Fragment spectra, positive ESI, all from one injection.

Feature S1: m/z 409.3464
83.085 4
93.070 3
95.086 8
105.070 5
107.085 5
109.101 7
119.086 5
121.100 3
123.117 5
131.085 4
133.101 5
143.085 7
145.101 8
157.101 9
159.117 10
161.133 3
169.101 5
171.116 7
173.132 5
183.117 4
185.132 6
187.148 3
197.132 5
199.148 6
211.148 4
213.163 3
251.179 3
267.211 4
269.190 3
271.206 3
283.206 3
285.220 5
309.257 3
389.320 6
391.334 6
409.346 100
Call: The ion is C29H45O+. Likely class: Steroids and steroid derivatives. Observed at 14.6 min.
Annotated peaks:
83.085 C6H11+
93.070 C7H9+
95.086 C7H11+
105.070 C8H9+
107.085 C8H11+
109.101 C8H13+
119.086 C9H11+
121.100 C9H13+
123.117 C9H15+
131.085 C10H11+
133.101 C10H13+
143.085 C11H11+
145.101 C11H13+
157.101 C12H13+
159.117 C12H15+
161.133 C12H17+
169.101 C13H13+
171.116 C13H15+
173.132 C13H17+
183.117 C14H15+
185.132 C14H17+
187.148 C14H19+
197.132 C15H17+
199.148 C15H19+
211.148 C16H19+
213.163 C16H21+
251.179 C19H23+
267.211 C20H27+
269.190 C19H25O+
271.206 C19H27O+
283.206 C20H27O+
285.220 C20H29O+
309.257 C23H33+
391.334 C29H43+ (H2O lost)
409.346 C29H45O+ precursor

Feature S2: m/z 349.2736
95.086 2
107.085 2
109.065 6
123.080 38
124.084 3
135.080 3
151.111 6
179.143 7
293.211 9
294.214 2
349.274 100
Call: Ion C22H37O3+, likely [M+H]+ of C22H36O3; structure open. Observed at 14.6 min.
Annotated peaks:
95.086 C7H11+
107.085 C8H11+
109.065 C7H9O+
123.080 C8H11O+
135.080 C9H11O+
151.111 C10H15O+
179.143 C12H19O+
293.211 C18H29O3+ (C4H8 lost)
349.274 C22H37O3+ precursor
Candidates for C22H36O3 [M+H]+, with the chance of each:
12,15-Epoxy-13,14-dimethyleicosa-10,12,14-trienoic acid, CCCCCc1oc(C=CCCCCCCCCC(=O)O)c(C)c1C: 0.33
other: 0.67

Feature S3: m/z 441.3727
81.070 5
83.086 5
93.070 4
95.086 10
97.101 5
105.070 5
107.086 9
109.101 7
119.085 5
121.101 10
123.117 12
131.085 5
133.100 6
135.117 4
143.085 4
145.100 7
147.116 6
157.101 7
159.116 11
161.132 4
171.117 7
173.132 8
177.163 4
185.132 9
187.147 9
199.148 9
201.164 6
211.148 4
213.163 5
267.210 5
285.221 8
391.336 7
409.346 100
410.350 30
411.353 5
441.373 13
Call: The ion is C30H49O2+. Observed at 14.6 min.
Annotated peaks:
81.070 C6H9+
83.086 C6H11+
93.070 C7H9+
95.086 C7H11+
97.101 C7H13+
105.070 C8H9+
107.086 C8H11+
109.101 C8H13+
119.085 C9H11+
121.101 C9H13+
123.117 C9H15+
131.085 C10H11+
133.100 C10H13+
145.100 C11H13+
147.116 C11H15+
157.101 C12H13+
159.116 C12H15+
171.117 C13H15+
173.132 C13H17+
177.163 C13H21+
185.132 C14H17+
187.147 C14H19+
199.148 C15H19+
201.164 C15H21+
213.163 C16H21+
267.210 C20H27+
285.221 C20H29O+
391.336 C29H43+ (CH6O2 lost)
409.346 C29H45O+ (CH4O lost)
441.373 C30H49O2+ precursor

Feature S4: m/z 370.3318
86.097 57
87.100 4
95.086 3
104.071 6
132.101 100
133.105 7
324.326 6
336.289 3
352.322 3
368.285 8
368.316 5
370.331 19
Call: C22H43NO3, seen as [M+H]+. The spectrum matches Leu-C16:0, CCCCCCCCCCCCCCCC(=O)NC(CC(C)C)C(=O)O (MSI level 2). Chain isomers are possible. Observed at 14.9 min.
Annotated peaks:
86.097 C5H12N+
95.086 C7H11+
132.101 C6H14NO2+
324.326 C21H42NO+ (CH2O2 lost)
352.322 C22H42NO2+ (H2O lost)
370.331 C22H44NO3+ precursor

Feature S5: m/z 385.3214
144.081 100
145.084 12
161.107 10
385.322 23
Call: Ion C25H41N2O+, likely [M+H]+ of C25H40N2O; structure open. Observed at 14.9 min.
Annotated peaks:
144.081 C10H10N+
161.107 C10H13N2+
385.322 C25H41N2O+ precursor
Candidates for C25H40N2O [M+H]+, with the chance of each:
tryptamine-C15:0, CCCCCCCCCCCCCCC(=O)NCCc1c[nH]c2ccccc12: 0.30
other: 0.70

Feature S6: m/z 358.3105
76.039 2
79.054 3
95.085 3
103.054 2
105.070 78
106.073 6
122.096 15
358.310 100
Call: Ion C24H40NO+, likely [M+H]+ of C24H39NO; structure open. Observed at 15.2 min.
Annotated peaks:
105.070 C8H9+
122.096 C8H12N+
358.310 C24H40NO+ precursor

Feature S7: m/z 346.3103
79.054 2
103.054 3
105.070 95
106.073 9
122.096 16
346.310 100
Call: Ion C23H40NO+, likely [M+H]+ of C23H39NO; structure open. Likely class: Fatty Acyls. Observed at 15.4 min.
Annotated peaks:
105.070 C8H9+
122.096 C8H12N+
346.310 C23H40NO+ precursor
Candidates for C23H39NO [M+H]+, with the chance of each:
N-(2-phenylethyl)pentadecanamide, CCCCCCCCCCCCCCC(=O)NCCc1ccccc1: 0.05
other: 0.95

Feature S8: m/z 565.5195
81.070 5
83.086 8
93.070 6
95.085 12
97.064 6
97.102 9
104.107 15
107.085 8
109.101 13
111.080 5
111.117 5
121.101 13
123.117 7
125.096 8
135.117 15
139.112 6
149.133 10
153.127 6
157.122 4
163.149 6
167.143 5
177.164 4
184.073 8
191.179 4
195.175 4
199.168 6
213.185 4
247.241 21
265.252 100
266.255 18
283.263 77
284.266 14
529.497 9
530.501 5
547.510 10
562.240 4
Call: The ion is C36H69O4+. Observed at 15.5 min.
Annotated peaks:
81.070 C6H9+
83.086 C6H11+
93.070 C7H9+
95.085 C7H11+
97.064 C6H9O+
97.102 C7H13+
107.085 C8H11+
109.101 C8H13+
111.080 C7H11O+
111.117 C8H15+
121.101 C9H13+
123.117 C9H15+
125.096 C8H13O+
135.117 C10H15+
139.112 C9H15O+
149.133 C11H17+
153.127 C10H17O+
157.122 C9H17O2+
163.149 C12H19+
167.143 C11H19O+
177.164 C13H21+
195.175 C13H23O+
199.168 C12H23O2+
213.185 C13H25O2+
247.241 C18H31+
265.252 C18H33O+
283.263 C18H35O2+
529.497 C36H65O2+ (2 H2O lost)
547.510 C36H67O3+ (H2O lost)

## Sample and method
Organism: Verongula (sponge)
Preparation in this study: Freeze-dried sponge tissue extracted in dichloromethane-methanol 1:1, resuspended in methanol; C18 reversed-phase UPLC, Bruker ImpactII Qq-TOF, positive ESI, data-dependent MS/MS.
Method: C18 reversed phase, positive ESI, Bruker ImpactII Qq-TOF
Material: frozen sponge tissue
Extract: dichloromethane-methanol (1:1)
Study: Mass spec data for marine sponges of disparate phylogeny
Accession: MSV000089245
